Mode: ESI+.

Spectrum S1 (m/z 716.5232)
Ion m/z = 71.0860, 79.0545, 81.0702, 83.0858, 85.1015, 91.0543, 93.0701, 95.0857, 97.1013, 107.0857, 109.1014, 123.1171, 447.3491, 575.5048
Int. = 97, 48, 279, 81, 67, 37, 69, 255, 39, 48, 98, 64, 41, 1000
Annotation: PE 34:2, C39H74NO8P, [M+H]+; phosphatidylethanolamine by its class-specific fragments. Elutes at 785 s.
Fragment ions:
- 71.0860: C5H11+
- 79.0545: C6H7+
- 81.0702: C6H9+
- 83.0858: C6H11+
- 85.1015: C6H13+
- 93.0701: C7H9+
- 95.0857: C7H11+
- 107.0857: C8H11+
- 109.1014: C8H13+
- 123.1171: C9H15+
- 447.3491: C28H47O4+
- 575.5048: C37H67O4+

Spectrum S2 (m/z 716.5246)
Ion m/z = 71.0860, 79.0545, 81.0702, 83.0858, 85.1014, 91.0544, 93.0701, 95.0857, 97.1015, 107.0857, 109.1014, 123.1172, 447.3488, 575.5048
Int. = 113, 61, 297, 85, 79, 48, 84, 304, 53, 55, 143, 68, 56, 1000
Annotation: Fragments are those of a phosphatidylethanolamine. Mass fits PE 34:2, C39H74NO8P, as [M+H]+. Elutes at 788 s.
Fragment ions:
- 71.0860: C5H11+
- 79.0545: C6H7+
- 81.0702: C6H9+
- 83.0858: C6H11+
- 85.1014: C6H13+
- 91.0544: C7H7+
- 93.0701: C7H9+
- 95.0857: C7H11+
- 97.1015: C7H13+
- 107.0857: C8H11+
- 109.1014: C8H13+
- 123.1172: C9H15+
- 447.3488: C28H47O4+
- 575.5048: C37H67O4+

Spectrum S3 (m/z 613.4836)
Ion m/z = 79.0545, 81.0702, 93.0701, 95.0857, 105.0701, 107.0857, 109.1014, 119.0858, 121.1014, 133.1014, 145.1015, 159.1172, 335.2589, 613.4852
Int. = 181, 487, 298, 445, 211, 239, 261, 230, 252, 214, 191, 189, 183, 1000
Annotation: C39H65O5+; most likely C39H64O5 as [M+H]+. No structure assigned. Class: Glycerolipids. (p = 0.96). Elutes at 791 s.
Fragment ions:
- 79.0545: C6H7+
- 81.0702: C6H9+
- 93.0701: C7H9+
- 95.0857: C7H11+
- 105.0701: C8H9+
- 107.0857: C8H11+
- 109.1014: C8H13+
- 119.0858: C9H11+
- 121.1014: C9H13+
- 133.1014: C10H13+
- 145.1015: C11H13+
- 159.1172: C12H15+
- 335.2589: C21H35O3+
- 613.4852: precursor

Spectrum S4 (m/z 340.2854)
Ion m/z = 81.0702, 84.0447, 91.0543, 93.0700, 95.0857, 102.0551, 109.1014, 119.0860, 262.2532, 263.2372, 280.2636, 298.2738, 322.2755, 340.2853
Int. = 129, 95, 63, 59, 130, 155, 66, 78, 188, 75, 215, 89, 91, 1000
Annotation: The ion is C20H38NO3+. (p = 1.00). Elutes at 791 s.
Fragment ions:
- 81.0702: C6H9+
- 84.0447: C4H6NO+
- 91.0543: C7H7+
- 93.0700: C7H9+
- 95.0857: C7H11+
- 102.0551: C4H8NO2+
- 109.1014: C8H13+
- 119.0860: C9H11+
- 262.2532: C18H32N+ (C2H6O3 lost)
- 263.2372: C18H31O+ (C2H7NO2 lost)
- 280.2636: C18H34NO+ (C2H4O2 lost)
- 298.2738: C18H36NO2+ (C2H2O lost)
- 322.2755: C20H36NO2+ (H2O lost)
- 340.2853: precursor

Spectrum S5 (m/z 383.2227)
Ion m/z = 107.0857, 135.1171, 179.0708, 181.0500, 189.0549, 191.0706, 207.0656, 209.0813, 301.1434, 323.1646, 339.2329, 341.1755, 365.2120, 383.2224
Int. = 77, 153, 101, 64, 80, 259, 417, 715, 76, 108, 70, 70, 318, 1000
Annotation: Level 4: C24H31O4+. Elutes at 792 s.
Fragment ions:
- 107.0857: C8H11+
- 135.1171: C10H15+
- 179.0708: C10H11O3+
- 181.0500: C9H9O4+
- 189.0549: C11H9O3+
- 191.0706: C11H11O3+
- 207.0656: C11H11O4+
- 209.0813: C11H13O4+
- 301.1434: C18H21O4+ (C6H10 lost)
- 323.1646: C21H23O3+ (C3H8O lost)
- 339.2329: C23H31O2+ (CO2 lost)
- 341.1755: C21H25O4+ (C3H6 lost)
- 365.2120: C24H29O3+ (H2O lost)
- 383.2224: precursor

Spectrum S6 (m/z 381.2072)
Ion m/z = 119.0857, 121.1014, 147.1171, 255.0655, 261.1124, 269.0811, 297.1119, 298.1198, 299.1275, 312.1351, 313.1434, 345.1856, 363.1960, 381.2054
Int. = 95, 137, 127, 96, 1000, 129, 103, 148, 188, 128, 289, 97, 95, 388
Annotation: The ion is best explained as C24H29O4+. Elutes at 792 s.
Fragment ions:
- 119.0857: C9H11+
- 121.1014: C9H13+
- 147.1171: C11H15+
- 255.0655: C15H11O4+
- 261.1124: C15H17O4+
- 269.0811: C16H13O4+
- 297.1119: C18H17O4+ (C6H12 lost)
- 298.1198: C18H18O4+•
- 299.1275: C18H19O4+ (C6H10 lost)
- 312.1351: C19H20O4+•
- 313.1434: C19H21O4+ (C5H8 lost)
- 345.1856: C24H25O2+ (2 H2O lost)
- 363.1960: C24H27O3+ (H2O lost)
- 381.2054: precursor

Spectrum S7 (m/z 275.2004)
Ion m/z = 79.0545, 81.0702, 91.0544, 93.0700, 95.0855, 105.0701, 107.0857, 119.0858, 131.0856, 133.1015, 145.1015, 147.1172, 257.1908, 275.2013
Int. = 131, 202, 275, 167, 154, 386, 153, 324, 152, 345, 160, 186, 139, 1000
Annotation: The ion is C18H27O2+. Class: Fatty Acyls. (p = 1.00). Elutes at 795 s.
Fragment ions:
- 79.0545: C6H7+
- 81.0702: C6H9+
- 91.0544: C7H7+
- 93.0700: C7H9+
- 95.0855: C7H11+
- 105.0701: C8H9+
- 107.0857: C8H11+
- 119.0858: C9H11+
- 131.0856: C10H11+
- 133.1015: C10H13+
- 145.1015: C11H13+
- 147.1172: C11H15+
- 257.1908: C18H25O+ (H2O lost)
- 275.2013: precursor

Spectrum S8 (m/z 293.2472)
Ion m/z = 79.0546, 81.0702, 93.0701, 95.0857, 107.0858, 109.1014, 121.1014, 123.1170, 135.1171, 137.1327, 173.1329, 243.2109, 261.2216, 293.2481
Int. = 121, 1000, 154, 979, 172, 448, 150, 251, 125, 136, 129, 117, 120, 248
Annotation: C19H33O2+; most likely C19H32O2 as [M+H]+. No structure assigned. (p = 0.93). Elutes at 796 s.
Fragment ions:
- 79.0546: C6H7+
- 81.0702: C6H9+
- 93.0701: C7H9+
- 95.0857: C7H11+
- 107.0858: C8H11+
- 109.1014: C8H13+
- 121.1014: C9H13+
- 123.1170: C9H15+
- 135.1171: C10H15+
- 137.1327: C10H17+
- 243.2109: C18H27+ (CH6O2 lost)
- 261.2216: C18H29O+ (CH4O lost)
- 293.2481: precursor

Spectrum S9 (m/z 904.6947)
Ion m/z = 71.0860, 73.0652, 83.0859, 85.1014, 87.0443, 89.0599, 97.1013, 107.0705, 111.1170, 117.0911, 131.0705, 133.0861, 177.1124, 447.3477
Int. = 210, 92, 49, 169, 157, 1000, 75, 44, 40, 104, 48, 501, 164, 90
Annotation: C46H98NO15+; most likely C46H94O15 as [M+NH4]+. No structure assigned. Class: Organooxygen compounds. (p = 0.94). Elutes at 804 s.
Ranked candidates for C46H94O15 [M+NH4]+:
- CCCCCCCCCCCCCCCCCCOCCOCCOCCOCCOCCOCCOCCOCCOCCOCCOCCOCCOCCOCCO 0.49
- not listed 0.51
Fragment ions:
- 71.0860: C5H11+
- 73.0652: C4H9O+
- 83.0859: C6H11+
- 85.1014: C6H13+
- 87.0443: C4H7O2+
- 89.0599: C4H9O2+
- 97.1013: C7H13+
- 107.0705: C4H11O3+
- 111.1170: C8H15+
- 117.0911: C6H13O2+
- 131.0705: C6H11O3+
- 133.0861: C6H13O3+
- 177.1124: C8H17O4+
- 447.3477: C28H47O4+

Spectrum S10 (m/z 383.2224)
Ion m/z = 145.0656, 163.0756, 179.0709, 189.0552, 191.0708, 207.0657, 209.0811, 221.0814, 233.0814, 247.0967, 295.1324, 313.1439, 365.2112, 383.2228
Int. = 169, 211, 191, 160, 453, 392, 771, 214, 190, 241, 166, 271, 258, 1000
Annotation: Precursor ion composition C24H31O4+; no structure assigned. Elutes at 810 s.
Fragment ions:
- 145.0656: C10H9O+
- 163.0756: C10H11O2+
- 179.0709: C10H11O3+
- 189.0552: C11H9O3+
- 191.0708: C11H11O3+
- 207.0657: C11H11O4+
- 209.0811: C11H13O4+
- 221.0814: C12H13O4+
- 233.0814: C13H13O4+
- 247.0967: C14H15O4+
- 295.1324: C19H19O3+ (C5H12O lost)
- 313.1439: C19H21O4+ (C5H10 lost)
- 365.2112: C24H29O3+ (H2O lost)
- 383.2228: precursor

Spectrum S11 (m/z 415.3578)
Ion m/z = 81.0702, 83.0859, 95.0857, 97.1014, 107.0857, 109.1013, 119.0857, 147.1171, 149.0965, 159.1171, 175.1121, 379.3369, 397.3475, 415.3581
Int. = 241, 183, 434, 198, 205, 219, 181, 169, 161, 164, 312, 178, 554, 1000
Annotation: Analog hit: cholestan-6-oxo-3,5-diol (LMST01010126) | CC(C)CCCC(C)C1CCC2C3CC(=O)C4(O)CC(O)CCC4(C)C3CCC12C | [M+H-H2O]+ | delta +14.0157 | +CH2. Ion formula C28H47O2+. Likely change: one more CH2 (methylated form or homolog). The link is tentative. Elutes at 819 s.
Fragment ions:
- 81.0702: C6H9+
- 83.0859: C6H11+
- 95.0857: C7H11+
- 97.1014: C7H13+
- 107.0857: C8H11+
- 109.1013: C8H13+
- 119.0857: C9H11+
- 147.1171: C11H15+
- 149.0965: C10H13O+
- 159.1171: C12H15+
- 175.1121: C12H15O+
- 379.3369: C28H43+ (2 H2O lost)
- 397.3475: C28H45O+ (H2O lost)
- 415.3581: precursor

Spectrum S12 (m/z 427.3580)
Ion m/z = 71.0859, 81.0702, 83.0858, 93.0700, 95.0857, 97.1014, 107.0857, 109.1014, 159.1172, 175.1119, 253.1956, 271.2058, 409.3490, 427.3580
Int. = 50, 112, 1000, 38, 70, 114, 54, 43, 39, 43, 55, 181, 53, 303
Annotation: The ion is C29H47O2+. Class: Steroids and steroid derivatives. (p = 1.00). Elutes at 824 s.
Fragment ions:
- 71.0859: C5H11+
- 81.0702: C6H9+
- 83.0858: C6H11+
- 95.0857: C7H11+
- 97.1014: C7H13+
- 107.0857: C8H11+
- 109.1014: C8H13+
- 175.1119: C12H15O+
- 253.1956: C19H25+
- 271.2058: C19H27O+
- 409.3490: C29H45O+ (H2O lost)
- 427.3580: precursor

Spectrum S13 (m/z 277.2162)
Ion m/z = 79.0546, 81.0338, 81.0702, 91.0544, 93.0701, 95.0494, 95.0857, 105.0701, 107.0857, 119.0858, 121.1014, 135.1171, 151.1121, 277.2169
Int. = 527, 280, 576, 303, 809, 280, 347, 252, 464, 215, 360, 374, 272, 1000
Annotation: The ion is C18H29O2+. (p = 1.00). Elutes at 825 s.
Fragment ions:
- 79.0546: C6H7+
- 81.0338: C5H5O+
- 81.0702: C6H9+
- 91.0544: C7H7+
- 93.0701: C7H9+
- 95.0494: C6H7O+
- 95.0857: C7H11+
- 105.0701: C8H9+
- 107.0857: C8H11+
- 119.0858: C9H11+
- 121.1014: C9H13+
- 135.1171: C10H15+
- 151.1121: C10H15O+
- 277.2169: precursor

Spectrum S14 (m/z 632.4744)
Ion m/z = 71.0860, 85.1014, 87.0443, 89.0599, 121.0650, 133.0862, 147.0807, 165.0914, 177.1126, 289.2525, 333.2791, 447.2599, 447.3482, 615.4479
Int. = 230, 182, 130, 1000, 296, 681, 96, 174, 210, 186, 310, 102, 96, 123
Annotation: Level 3: related to the [M+NH4]+ ion of Nonoxynol-9, CCCCCCCCCc1ccc(OCCOCCOCCOCCOCCOCCOCCOCCOCCO)cc1, with +CH2 -O (-1.9793 Da). Likely C34H62O9, observed as [M+NH4]+. The link is tentative. Elutes at 827 s.
Fragment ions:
- 71.0860: C5H11+
- 85.1014: C6H13+
- 87.0443: C4H7O2+
- 121.0650: C8H9O+
- 147.0807: C10H11O+
- 165.0914: C10H13O2+
- 289.2525: C20H33O+
- 333.2791: C22H37O2+
- 615.4479: C34H63O9+ (NH3 lost)

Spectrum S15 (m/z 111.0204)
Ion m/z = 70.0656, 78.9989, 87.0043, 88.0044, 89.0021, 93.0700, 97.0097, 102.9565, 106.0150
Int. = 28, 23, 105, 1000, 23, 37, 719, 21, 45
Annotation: No confident match or formula. Elutes at 839 s.

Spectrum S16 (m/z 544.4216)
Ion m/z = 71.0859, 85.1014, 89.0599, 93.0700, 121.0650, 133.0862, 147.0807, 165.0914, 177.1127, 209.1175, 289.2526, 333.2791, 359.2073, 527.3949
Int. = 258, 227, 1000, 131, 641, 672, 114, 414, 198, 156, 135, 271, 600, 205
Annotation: C30H58NO7+; most likely C30H54O7 as [M+NH4]+. No structure assigned. Class: Benzene and substituted derivatives. (p = 0.98). Elutes at 840 s.
Fragment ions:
- 71.0859: C5H11+
- 85.1014: C6H13+
- 93.0700: C7H9+
- 121.0650: C8H9O+
- 147.0807: C10H11O+
- 165.0914: C10H13O2+
- 209.1175: C12H17O3+
- 289.2526: C20H33O+
- 359.2073: C18H31O7+
- 527.3949: C30H55O7+ (NH3 lost)

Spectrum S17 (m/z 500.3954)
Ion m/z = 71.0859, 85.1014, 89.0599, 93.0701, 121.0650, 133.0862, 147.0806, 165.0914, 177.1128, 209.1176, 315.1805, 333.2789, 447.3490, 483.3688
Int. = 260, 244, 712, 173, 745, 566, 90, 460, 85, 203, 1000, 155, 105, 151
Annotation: The ion is C28H54NO6+. Class: Benzene and substituted derivatives. (p = 0.96). Elutes at 841 s.
Fragment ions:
- 71.0859: C5H11+
- 85.1014: C6H13+
- 93.0701: C7H9+
- 121.0650: C8H9O+
- 147.0806: C10H11O+
- 165.0914: C10H13O2+
- 209.1176: C12H17O3+
- 315.1805: C16H27O6+
- 447.3490: C28H47O4+ (2 H2O + NH3 lost)
- 483.3688: C28H51O6+ (NH3 lost)

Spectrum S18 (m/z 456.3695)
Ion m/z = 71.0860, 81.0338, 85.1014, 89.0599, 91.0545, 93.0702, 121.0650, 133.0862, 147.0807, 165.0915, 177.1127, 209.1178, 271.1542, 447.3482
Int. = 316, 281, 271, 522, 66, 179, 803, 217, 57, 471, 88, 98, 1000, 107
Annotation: C26H50NO5+; most likely C26H46O5 as [M+NH4]+. No structure assigned. (p = 0.96). Elutes at 842 s.
Fragment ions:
- 71.0860: C5H11+
- 81.0338: C5H5O+
- 85.1014: C6H13+
- 91.0545: C7H7+
- 93.0702: C7H9+
- 121.0650: C8H9O+
- 147.0807: C10H11O+
- 165.0915: C10H13O2+
- 209.1178: C12H17O3+
- 271.1542: C14H23O5+

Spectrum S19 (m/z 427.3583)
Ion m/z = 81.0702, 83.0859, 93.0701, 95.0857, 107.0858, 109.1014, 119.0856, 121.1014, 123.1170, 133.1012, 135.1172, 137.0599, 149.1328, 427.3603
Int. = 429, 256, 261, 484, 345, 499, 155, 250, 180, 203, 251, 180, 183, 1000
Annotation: The ion is C29H47O2+. (p = 0.97). Elutes at 844 s.
Fragment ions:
- 81.0702: C6H9+
- 83.0859: C6H11+
- 93.0701: C7H9+
- 95.0857: C7H11+
- 107.0858: C8H11+
- 109.1014: C8H13+
- 119.0856: C9H11+
- 121.1014: C9H13+
- 123.1170: C9H15+
- 133.1012: C10H13+
- 135.1172: C10H15+
- 137.0599: C8H9O2+
- 149.1328: C11H17+
- 427.3603: precursor

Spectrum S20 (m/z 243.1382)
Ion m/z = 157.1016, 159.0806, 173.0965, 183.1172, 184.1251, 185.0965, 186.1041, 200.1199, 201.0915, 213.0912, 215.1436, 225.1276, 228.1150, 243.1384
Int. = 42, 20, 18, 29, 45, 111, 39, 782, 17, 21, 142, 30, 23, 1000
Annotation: The ion is C16H19O2+. (p = 1.00). Elutes at 846 s.
Fragment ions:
- 157.1016: C12H13+ (C4H6O2 lost)
- 185.0965: C13H13O+ (C3H6O lost)
- 200.1199: C14H16O+•
- 215.1436: C15H19O+ (CO lost)
- 243.1384: precursor

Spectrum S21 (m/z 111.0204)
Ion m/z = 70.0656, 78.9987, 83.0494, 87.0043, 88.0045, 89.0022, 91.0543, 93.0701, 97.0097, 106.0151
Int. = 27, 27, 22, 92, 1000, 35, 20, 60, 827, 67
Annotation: Unknown. Elutes at 848 s.

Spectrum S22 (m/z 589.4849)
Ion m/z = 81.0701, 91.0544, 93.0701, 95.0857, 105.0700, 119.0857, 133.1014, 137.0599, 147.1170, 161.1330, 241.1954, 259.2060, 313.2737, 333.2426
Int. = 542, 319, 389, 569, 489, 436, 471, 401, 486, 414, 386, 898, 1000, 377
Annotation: C37H65O5+; most likely C37H64O5 as [M+H]+. No structure assigned. Class: Glycerolipids. (p = 0.90). Elutes at 849 s.
Fragment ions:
- 81.0701: C6H9+
- 91.0544: C7H7+
- 93.0701: C7H9+
- 95.0857: C7H11+
- 105.0700: C8H9+
- 119.0857: C9H11+
- 133.1014: C10H13+
- 137.0599: C8H9O2+
- 147.1170: C11H15+
- 161.1330: C12H17+
- 241.1954: C18H25+
- 259.2060: C18H27O+
- 313.2737: C19H37O3+
- 333.2426: C21H33O3+

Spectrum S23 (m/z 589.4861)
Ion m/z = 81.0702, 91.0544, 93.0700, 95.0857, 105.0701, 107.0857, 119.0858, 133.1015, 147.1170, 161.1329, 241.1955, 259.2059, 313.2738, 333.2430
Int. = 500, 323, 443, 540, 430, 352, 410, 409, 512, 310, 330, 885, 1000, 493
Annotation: C37H65O5+; most likely C37H64O5 as [M+H]+. No structure assigned. Class: Glycerolipids. (p = 0.91). Elutes at 851 s.
Fragment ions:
- 81.0702: C6H9+
- 91.0544: C7H7+
- 93.0700: C7H9+
- 95.0857: C7H11+
- 105.0701: C8H9+
- 107.0857: C8H11+
- 119.0858: C9H11+
- 133.1015: C10H13+
- 147.1170: C11H15+
- 161.1329: C12H17+
- 241.1955: C18H25+
- 259.2059: C18H27O+
- 313.2738: C19H37O3+
- 333.2430: C21H33O3+

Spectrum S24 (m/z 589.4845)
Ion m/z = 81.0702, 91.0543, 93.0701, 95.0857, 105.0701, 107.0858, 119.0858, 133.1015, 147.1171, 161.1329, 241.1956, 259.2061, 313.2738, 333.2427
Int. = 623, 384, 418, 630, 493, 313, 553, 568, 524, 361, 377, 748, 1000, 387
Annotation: C37H65O5+; most likely C37H64O5 as [M+H]+. No structure assigned. Class: Glycerolipids. (p = 0.91). Elutes at 853 s.
Fragment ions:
- 81.0702: C6H9+
- 91.0543: C7H7+
- 93.0701: C7H9+
- 95.0857: C7H11+
- 105.0701: C8H9+
- 107.0858: C8H11+
- 119.0858: C9H11+
- 133.1015: C10H13+
- 147.1171: C11H15+
- 161.1329: C12H17+
- 241.1956: C18H25+
- 259.2061: C18H27O+
- 313.2738: C19H37O3+
- 333.2427: C21H33O3+

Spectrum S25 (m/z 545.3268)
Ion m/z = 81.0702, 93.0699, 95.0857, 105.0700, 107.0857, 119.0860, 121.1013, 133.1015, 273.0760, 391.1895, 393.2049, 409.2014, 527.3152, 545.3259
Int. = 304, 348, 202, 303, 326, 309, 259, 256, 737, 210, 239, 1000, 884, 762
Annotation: Best ion formula, uncertain: C35H45O5+. (p = 0.54). Elutes at 854 s.
Fragment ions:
- 81.0702: C6H9+
- 93.0699: C7H9+
- 95.0857: C7H11+
- 105.0700: C8H9+
- 107.0857: C8H11+
- 119.0860: C9H11+
- 121.1013: C9H13+
- 133.1015: C10H13+
- 273.0760: C15H13O5+
- 391.1895: C25H27O4+
- 393.2049: C25H29O4+
- 409.2014: C25H29O5+
- 527.3152: C35H43O4+ (H2O lost)
- 545.3259: precursor

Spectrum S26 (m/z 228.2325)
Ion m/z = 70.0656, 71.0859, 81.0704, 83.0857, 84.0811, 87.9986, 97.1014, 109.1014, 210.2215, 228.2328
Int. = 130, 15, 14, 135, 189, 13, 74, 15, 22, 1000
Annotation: C14H30NO+; most likely C14H29NO as [M+H]+. No structure assigned. (p = 0.96). Elutes at 858 s.
Ranked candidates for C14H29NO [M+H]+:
- N-tetradecylidenehydroxylamine, CCCCCCCCCCCCCC=NO 0.15
- not listed 0.85
Fragment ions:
- 70.0656: C4H8N+
- 71.0859: C5H11+
- 81.0704: C6H9+
- 83.0857: C6H11+
- 84.0811: C5H10N+
- 97.1014: C7H13+
- 109.1014: C8H13+
- 210.2215: C14H28N+ (H2O lost)
- 228.2328: precursor

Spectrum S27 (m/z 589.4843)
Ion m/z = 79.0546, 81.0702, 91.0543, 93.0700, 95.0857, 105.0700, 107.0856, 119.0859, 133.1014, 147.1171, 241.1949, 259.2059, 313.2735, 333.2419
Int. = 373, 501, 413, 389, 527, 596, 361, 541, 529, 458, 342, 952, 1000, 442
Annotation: C37H65O5+; most likely C37H64O5 as [M+H]+. No structure assigned. Class: Glycerolipids. (p = 0.91). Elutes at 865 s.
Fragment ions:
- 79.0546: C6H7+
- 81.0702: C6H9+
- 91.0543: C7H7+
- 93.0700: C7H9+
- 95.0857: C7H11+
- 105.0700: C8H9+
- 107.0856: C8H11+
- 119.0859: C9H11+
- 133.1014: C10H13+
- 147.1171: C11H15+
- 241.1949: C18H25+
- 259.2059: C18H27O+
- 313.2735: C19H37O3+
- 333.2419: C21H33O3+

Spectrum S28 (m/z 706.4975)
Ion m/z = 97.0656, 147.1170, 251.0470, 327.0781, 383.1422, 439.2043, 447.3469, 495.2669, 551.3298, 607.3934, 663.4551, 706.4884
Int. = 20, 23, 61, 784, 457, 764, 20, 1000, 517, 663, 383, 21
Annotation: Not annotated. Elutes at 867 s.

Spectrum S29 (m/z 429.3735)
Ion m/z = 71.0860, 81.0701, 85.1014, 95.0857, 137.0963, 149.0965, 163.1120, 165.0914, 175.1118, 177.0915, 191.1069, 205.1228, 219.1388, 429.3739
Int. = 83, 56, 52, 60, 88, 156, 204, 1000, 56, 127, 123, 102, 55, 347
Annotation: The ion is C29H49O2+. Class: Prenol lipids. (p = 0.99). Elutes at 877 s.
Fragment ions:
- 71.0860: C5H11+
- 81.0701: C6H9+
- 85.1014: C6H13+
- 95.0857: C7H11+
- 137.0963: C9H13O+
- 149.0965: C10H13O+
- 163.1120: C11H15O+
- 165.0914: C10H13O2+
- 175.1118: C12H15O+
- 177.0915: C11H13O2+
- 191.1069: C12H15O2+
- 205.1228: C13H17O2+
- 219.1388: C14H19O2+
- 429.3739: precursor

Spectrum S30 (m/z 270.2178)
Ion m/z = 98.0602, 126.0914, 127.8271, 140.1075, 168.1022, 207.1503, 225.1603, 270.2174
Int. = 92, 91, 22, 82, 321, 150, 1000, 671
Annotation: C14H28N3O2+; most likely C14H27N3O2 as [M+H]+. No structure assigned. (p = 0.90). Elutes at 883 s.
Fragment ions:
- 98.0602: C5H8NO+
- 126.0914: C7H12NO+
- 140.1075: C8H14NO+
- 168.1022: C9H14NO2+
- 207.1503: C12H19N2O+ (C2H9NO lost)
- 225.1603: C12H21N2O2+ (C2H7N lost)
- 270.2174: precursor

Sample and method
Species: Solanum lycopersicum
MS platform: Q Exactive
Sample: material: Surface; method: Scherzo column, positive ESI, Q Exactive; extract: moist swab (50% ethanol)
Project: Tomato Endophyte Positive Mode
